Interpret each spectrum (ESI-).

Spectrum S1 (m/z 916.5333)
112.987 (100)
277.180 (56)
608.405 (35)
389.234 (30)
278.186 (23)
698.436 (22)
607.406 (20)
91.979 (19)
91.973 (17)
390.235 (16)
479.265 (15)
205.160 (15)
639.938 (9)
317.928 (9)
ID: The ion is C48H80NNaO12P-. Another ion of the same compound would help confirm this. Retention time: 427 s. Energy setting: 27.5.
Assigned peaks: 698.436 = C35H66NNaO9P-; 205.160 = C14H21O-

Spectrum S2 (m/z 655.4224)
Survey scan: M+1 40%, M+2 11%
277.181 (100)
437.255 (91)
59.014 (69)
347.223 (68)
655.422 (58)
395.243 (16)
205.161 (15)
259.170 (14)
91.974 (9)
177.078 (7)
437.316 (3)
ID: C39H59O8-; most likely C39H60O8 as [M-H]-. No structure assigned. Class: Benzene and substituted derivatives. Retention time: 282 s. Energy setting: 27.5.
Candidates for C39H60O8 [M-H]-, with the chance of each: CC(C)(C)c1cc(CCC(=O)OCC(CO)(CO)COC(=O)CCc2cc(C(C)(C)C)c(O)c(C(C)(C)C)c2)cc(C(C)(C)C)c1O: 58%; other: 42%
Assigned peaks: 655.422 = C39H59O8- precursor; 437.255 = C24H37O7-; 395.243 = C22H35O6-; 347.223 = C21H31O4-; 277.181 = C17H25O3-; 259.170 = C17H23O2-; 205.161 = C14H21O-; 177.078 = C7H13O5-; 59.014 = C2H3O2-

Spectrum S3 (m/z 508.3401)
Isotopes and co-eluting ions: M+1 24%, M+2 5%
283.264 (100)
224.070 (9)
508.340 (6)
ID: The ion is C25H51NO7P-. Retention time: 256 s. Energy setting: 27.5.
Assigned peaks: 508.340 = C25H51NO7P- precursor; 283.264 = C18H35O2-; 224.070 = C7H15NO5P-

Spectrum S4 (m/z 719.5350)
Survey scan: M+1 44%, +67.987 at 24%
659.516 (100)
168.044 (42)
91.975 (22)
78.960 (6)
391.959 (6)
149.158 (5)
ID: Fragments are those of a sphingomyelin. Mass fits SM 32:1;O2, C37H75N2O6P, as [M+HCOO]-. Retention time: 421 s. Energy setting: 27.5.
Assigned peaks: 659.516 = C36H72N2O6P- (C2H4O2 lost); 168.044 = C4H11NO4P-; 78.960 = O3P-

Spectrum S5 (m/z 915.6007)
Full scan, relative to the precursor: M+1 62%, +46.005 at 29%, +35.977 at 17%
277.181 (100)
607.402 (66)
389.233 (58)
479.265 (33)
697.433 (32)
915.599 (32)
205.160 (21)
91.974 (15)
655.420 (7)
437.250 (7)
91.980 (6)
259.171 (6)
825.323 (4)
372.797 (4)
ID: C56H83O10-; most likely C56H84O10 as [M-H]-. No structure assigned. Retention time: 320 s. Energy setting: 27.5.
Candidates for C56H84O10 [M-H]-, with the chance of each: CC(C)(C)c1cc(CCC(=O)OCC(CO)(COC(=O)CCc2cc(C(C)(C)C)c(O)c(C(C)(C)C)c2)COC(=O)CCc2cc(C(C)(C)C)c(O)c(C(C)(C)C)c2)cc(C(C)(C)C)c1O: 56%; other: 44%
Assigned peaks: 915.599 = C56H83O10- precursor; 697.433 = C41H61O9-; 655.420 = C39H59O8-; 607.402 = C38H55O6-; 479.265 = C26H39O8-; 437.250 = C31H33O2-; 389.233 = C23H33O5-; 277.181 = C17H25O3-; 259.171 = C17H23O2-; 205.160 = C14H21O-

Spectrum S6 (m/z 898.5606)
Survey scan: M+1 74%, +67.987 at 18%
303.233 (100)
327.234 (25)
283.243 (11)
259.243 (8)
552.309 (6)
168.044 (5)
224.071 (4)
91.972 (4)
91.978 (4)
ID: C51H81NO10P-; most likely C50H80NO8P as [M+HCOO]-. No structure assigned. Retention time: 427 s. Energy setting: 27.5.
Assigned peaks: 552.309 = C29H47NO7P-; 303.233 = C20H31O2-; 283.243 = C21H31-; 259.243 = C19H31-; 168.044 = C4H11NO4P-

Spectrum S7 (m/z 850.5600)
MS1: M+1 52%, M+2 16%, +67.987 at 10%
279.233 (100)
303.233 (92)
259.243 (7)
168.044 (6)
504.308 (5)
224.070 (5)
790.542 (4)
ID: Fragments are those of a phosphatidylcholine. Mass fits PC 18:2_20:4, C46H80NO8P, as [M+HCOO]-. Retention time: 459 s. Energy setting: 27.5.
Assigned peaks: 790.542 = C45H77NO8P- (C2H4O2 lost); 303.233 = C20H31O2-; 279.233 = C18H31O2-; 259.243 = C19H31-; 224.070 = C7H15NO5P-; 168.044 = C4H11NO4P-

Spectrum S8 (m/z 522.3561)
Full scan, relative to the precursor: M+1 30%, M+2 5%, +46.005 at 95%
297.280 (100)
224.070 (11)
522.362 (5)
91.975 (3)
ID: The ion is C26H53NO7P-. Class: Glycerophospholipids. Retention time: 263 s. Energy setting: 27.5.
Assigned peaks: 522.362 = C26H53NO7P- precursor; 297.280 = C19H37O2-; 224.070 = C7H15NO5P-

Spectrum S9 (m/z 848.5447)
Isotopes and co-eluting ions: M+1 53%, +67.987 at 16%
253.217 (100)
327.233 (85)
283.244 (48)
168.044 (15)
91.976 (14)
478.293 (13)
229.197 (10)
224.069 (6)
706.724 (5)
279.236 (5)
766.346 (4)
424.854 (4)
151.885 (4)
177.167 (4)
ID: C47H79NO10P-; most likely C46H78NO8P as [M+HCOO]-. No structure assigned. Retention time: 436 s. Energy setting: 27.5.
Assigned peaks: 478.293 = C23H45NO7P-; 283.244 = C21H31-; 279.236 = C18H31O2-; 253.217 = C16H29O2-; 229.197 = C17H25-; 224.069 = C7H15NO5P-; 168.044 = C4H11NO4P-

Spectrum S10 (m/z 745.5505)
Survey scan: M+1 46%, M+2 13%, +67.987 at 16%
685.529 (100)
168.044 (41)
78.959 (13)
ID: Lipid SM 34:2;O2 (C39H77N2O6P, [M+HCOO]-); chains and positions are not fixed. Retention time: 433 s. Energy setting: 27.5.
Assigned peaks: 685.529 = C38H74N2O6P- (C2H4O2 lost); 168.044 = C4H11NO4P-; 78.959 = O3P-

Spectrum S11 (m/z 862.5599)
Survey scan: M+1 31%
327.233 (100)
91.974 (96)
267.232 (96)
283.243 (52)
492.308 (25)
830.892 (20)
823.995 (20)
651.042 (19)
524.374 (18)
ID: C48H81NO10P-; most likely C47H80NO8P as [M+HCOO]-. No structure assigned. Retention time: 469 s. Energy setting: 27.5.
Assigned peaks: 492.308 = C24H47NO7P-; 283.243 = C21H31-; 267.232 = C17H31O2-

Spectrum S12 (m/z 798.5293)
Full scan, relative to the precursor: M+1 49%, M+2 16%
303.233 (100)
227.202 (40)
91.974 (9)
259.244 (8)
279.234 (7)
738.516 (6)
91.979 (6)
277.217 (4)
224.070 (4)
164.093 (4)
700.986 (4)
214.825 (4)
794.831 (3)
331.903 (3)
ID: Level 3: PC 14:0_20:4 | C42H76NO8P | [M+HCOO]-. Chain lengths come from the fragments; sn-positions and double-bond positions are open. Retention time: 436 s. Energy setting: 27.5.
Assigned peaks: 303.233 = C20H31O2-; 279.234 = C18H31O2-; 277.217 = C18H29O2-; 259.244 = C19H31-; 227.202 = C14H27O2-

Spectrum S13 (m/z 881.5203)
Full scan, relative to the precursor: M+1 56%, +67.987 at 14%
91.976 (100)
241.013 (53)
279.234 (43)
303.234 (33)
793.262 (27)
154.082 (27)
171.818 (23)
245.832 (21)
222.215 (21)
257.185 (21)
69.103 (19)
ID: Lipid: PI 18:2_20:4 (C47H79O13P, [M-H]-). Retention time: 416 s. Energy setting: 27.5.
Assigned peaks: 303.234 = C20H31O2-; 279.234 = C18H31O2-; 241.013 = C6H10O8P-

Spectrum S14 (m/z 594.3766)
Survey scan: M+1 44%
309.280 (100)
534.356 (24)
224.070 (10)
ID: Level 3: LPC 20:1 | C28H56NO7P | [M+HCOO]-. Retention time: 244 s. Energy setting: 27.5.
Assigned peaks: 534.356 = C27H53NO7P- (C2H4O2 lost); 309.280 = C20H37O2-; 224.070 = C7H15NO5P-

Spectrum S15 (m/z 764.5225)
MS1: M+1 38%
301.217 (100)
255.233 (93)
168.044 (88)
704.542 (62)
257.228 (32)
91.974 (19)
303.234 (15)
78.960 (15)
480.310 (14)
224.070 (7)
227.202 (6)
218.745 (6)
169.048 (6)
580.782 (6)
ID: C43H75NO8P-; most likely C43H76NO8P as [M-H]-. No structure assigned. Retention time: 472 s. Energy setting: 27.5.
Assigned peaks: 480.310 = C23H47NO7P-; 303.234 = C20H31O2-; 301.217 = C20H29O2-; 257.228 = C19H29-; 255.233 = C16H31O2-; 227.202 = C14H27O2-; 224.070 = C7H15NO5P-; 168.044 = C4H11NO4P-; 78.960 = O3P-

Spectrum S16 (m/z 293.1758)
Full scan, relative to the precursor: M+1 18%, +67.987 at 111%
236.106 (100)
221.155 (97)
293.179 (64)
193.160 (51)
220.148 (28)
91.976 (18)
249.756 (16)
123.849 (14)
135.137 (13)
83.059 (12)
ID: C17H25O4-; most likely C17H26O4 as [M-H]-. No structure assigned. Retention time: 284 s. Energy setting: 27.5.
Assigned peaks: 293.179 = C17H25O4- precursor; 221.155 = C14H21O2- (C3H4O2 lost); 193.160 = C13H21O- (C4H4O3 lost)

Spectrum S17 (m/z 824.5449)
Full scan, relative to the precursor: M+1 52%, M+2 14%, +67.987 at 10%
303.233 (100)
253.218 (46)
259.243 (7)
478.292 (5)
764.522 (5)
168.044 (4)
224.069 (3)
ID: PC 16:1_20:4, C44H78NO8P, [M+HCOO]-; phosphatidylcholine by its class-specific fragments. Retention time: 447 s. Energy setting: 27.5.
Assigned peaks: 764.522 = C43H75NO8P- (C2H4O2 lost); 478.292 = C23H45NO7P-; 303.233 = C20H31O2-; 259.243 = C19H31-; 253.218 = C16H29O2-; 168.044 = C4H11NO4P-

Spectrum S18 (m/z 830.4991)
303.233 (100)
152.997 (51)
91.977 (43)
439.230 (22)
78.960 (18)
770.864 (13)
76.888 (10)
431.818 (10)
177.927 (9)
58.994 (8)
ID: C46H73NO10P-; most likely C46H74NO10P as [M-H]-. No structure assigned. Class: Glycerophospholipids. Retention time: 408 s. Energy setting: 27.5.
Assigned peaks: 303.233 = C20H31O2-; 152.997 = C3H6O5P-; 78.960 = O3P-

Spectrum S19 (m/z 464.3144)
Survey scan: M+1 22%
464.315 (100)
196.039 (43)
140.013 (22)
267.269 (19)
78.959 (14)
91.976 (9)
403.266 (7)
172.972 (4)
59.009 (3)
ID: The ion is C23H47NO6P-. Retention time: 267 s. Energy setting: 27.5.
Assigned peaks: 464.315 = C23H47NO6P- precursor; 403.266 = C21H40O5P- (C2H7NO lost); 267.269 = C18H35O- (C5H12NO5P lost); 196.039 = C5H11NO5P-; 140.013 = C2H7NO4P-; 78.959 = O3P-

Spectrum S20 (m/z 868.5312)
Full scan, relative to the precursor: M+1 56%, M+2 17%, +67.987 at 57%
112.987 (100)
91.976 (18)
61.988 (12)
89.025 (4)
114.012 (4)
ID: The ion is C44H80NNaO12P-. Another ion of the same compound would help confirm this. Retention time: 465 s. Energy setting: 27.5.
Assigned peaks: 89.025 = C3H5O3-

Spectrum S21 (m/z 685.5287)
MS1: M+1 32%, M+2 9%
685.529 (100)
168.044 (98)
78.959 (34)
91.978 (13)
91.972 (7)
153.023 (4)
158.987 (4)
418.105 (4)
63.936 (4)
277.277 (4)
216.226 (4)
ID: Lipid SM 33:2;O2 (C38H75N2O6P, [M-H]-); chains and positions are not fixed. Retention time: 436 s. Energy setting: 27.5.
Assigned peaks: 685.529 = C38H74N2O6P- precursor; 168.044 = C4H11NO4P-; 78.959 = O3P-

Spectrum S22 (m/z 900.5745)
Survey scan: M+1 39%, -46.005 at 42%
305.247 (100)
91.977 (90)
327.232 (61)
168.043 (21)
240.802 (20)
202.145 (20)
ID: The ion is C51H83NO10P-. Retention time: 466 s. Energy setting: 27.5.
Assigned peaks: 305.247 = C20H33O2-; 202.145 = C10H20NO3-; 168.043 = C4H11NO4P-

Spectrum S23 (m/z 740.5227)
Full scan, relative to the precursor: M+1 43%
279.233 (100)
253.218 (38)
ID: C41H75NO8P-; most likely C41H76NO8P as [M-H]-. No structure assigned. Retention time: 462 s. Energy setting: 27.5.
Assigned peaks: 279.233 = C18H31O2-; 253.218 = C16H29O2-

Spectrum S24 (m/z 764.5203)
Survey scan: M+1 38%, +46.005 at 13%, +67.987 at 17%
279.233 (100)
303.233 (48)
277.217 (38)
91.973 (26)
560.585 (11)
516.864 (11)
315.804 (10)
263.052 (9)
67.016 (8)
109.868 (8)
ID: C43H75NO8P-; most likely C43H76NO8P as [M-H]-. No structure assigned. Class: Glycerophospholipids. Retention time: 428 s. Energy setting: 27.5.
Candidates for C43H76NO8P [M-H]-, with the chance of each: CCC=CCC=CCC=CCCCCCCCC(=O)OCC(COP(=O)(O)OCCN(C)C)OC(=O)CCCCCCCC=CCC=CCCCCC: 30%; other: 70%
Assigned peaks: 303.233 = C20H31O2-; 279.233 = C18H31O2-; 277.217 = C18H29O2-

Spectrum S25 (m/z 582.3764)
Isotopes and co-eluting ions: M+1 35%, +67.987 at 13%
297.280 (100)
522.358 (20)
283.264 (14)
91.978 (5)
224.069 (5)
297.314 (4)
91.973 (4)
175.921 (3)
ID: Level 3: LPC 19:0 | C27H56NO7P | [M+HCOO]-. Retention time: 252 s. Energy setting: 27.5.
Assigned peaks: 522.358 = C26H53NO7P- (C2H4O2 lost); 297.280 = C19H37O2-; 283.264 = C18H35O2-; 224.069 = C7H15NO5P-

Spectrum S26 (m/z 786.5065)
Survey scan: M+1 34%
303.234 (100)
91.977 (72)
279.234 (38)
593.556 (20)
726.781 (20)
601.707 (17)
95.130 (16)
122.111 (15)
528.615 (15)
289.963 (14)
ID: C45H73NO8P-; most likely C45H74NO8P as [M-H]-. No structure assigned. Retention time: 465 s. Energy setting: 27.5.
Assigned peaks: 303.234 = C20H31O2-; 279.234 = C18H31O2-

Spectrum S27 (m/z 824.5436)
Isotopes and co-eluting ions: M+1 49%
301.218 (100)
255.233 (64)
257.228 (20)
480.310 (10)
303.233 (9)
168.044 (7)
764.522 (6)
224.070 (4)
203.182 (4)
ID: Level 3: PC 16:0_20:5 | C44H78NO8P | [M+HCOO]-. Retention time: 469 s. Energy setting: 27.5.
Assigned peaks: 764.522 = C43H75NO8P- (C2H4O2 lost); 480.310 = C23H47NO7P-; 303.233 = C20H31O2-; 301.218 = C20H29O2-; 257.228 = C19H29-; 255.233 = C16H31O2-; 224.070 = C7H15NO5P-; 168.044 = C4H11NO4P-

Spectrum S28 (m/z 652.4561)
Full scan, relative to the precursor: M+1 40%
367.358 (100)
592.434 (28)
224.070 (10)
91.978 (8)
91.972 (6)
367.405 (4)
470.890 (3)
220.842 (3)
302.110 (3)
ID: [M+HCOO]- of LPC 24:0, C32H66NO7P (rule-based lipid annotation). Retention time: 447 s. Energy setting: 27.5.
Assigned peaks: 592.434 = C31H63NO7P- (C2H4O2 lost); 367.358 = C24H47O2-; 224.070 = C7H15NO5P-

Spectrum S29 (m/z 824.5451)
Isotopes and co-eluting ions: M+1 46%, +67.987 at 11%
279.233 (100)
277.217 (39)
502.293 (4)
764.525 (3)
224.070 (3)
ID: [M+HCOO]- of PC 18:2_18:3, C44H78NO8P (rule-based lipid annotation). Double-bond positions are not determined. Retention time: 421 s. Energy setting: 27.5.
Assigned peaks: 279.233 = C18H31O2-; 277.217 = C18H29O2-

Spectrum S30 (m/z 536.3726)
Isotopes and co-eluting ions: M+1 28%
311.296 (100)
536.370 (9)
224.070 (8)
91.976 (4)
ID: The ion is C27H55NO7P-. Class: Glycerophospholipids. Retention time: 290 s. Energy setting: 27.5.
Assigned peaks: 536.370 = C27H55NO7P- precursor; 311.296 = C20H39O2-; 224.070 = C7H15NO5P-

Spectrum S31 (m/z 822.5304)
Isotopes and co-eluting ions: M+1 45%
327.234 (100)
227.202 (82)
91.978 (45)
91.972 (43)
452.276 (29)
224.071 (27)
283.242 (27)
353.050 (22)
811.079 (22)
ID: C45H77NO10P-; most likely C44H76NO8P as [M+HCOO]-. No structure assigned. Retention time: 421 s. Energy setting: 27.5.
Assigned peaks: 283.242 = C21H31-; 227.202 = C14H27O2-; 224.071 = C7H15NO5P-

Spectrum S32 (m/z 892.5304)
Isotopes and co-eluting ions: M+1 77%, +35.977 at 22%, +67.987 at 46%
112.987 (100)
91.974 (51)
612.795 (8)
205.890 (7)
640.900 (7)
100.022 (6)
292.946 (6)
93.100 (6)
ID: The ion is C46H80NNaO12P-. Another ion of the same compound would help confirm this. Retention time: 472 s. Energy setting: 27.5.

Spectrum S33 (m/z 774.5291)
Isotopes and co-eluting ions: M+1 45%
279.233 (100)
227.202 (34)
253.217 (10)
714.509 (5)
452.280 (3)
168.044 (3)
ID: Lipid: PC 14:0_18:2 (C40H76NO8P, [M+HCOO]-). Retention time: 453 s. Energy setting: 27.5.
Assigned peaks: 714.509 = C39H73NO8P- (C2H4O2 lost); 279.233 = C18H31O2-; 253.217 = C16H29O2-; 227.202 = C14H27O2-

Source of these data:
Organism or sample type: Mus musculus
Acquired on: Thermo Q Exactive Orbitrap
Study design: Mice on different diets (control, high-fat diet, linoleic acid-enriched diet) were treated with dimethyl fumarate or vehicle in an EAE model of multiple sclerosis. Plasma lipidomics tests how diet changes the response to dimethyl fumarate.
Treatment: vehicle
Medium: control diet
Material: blood plasma
Sample metadata: sample source: Plasma; chromatography: Reversed phase; Thermo Acclaim C30 (150 x 2.1mm,3um)
Data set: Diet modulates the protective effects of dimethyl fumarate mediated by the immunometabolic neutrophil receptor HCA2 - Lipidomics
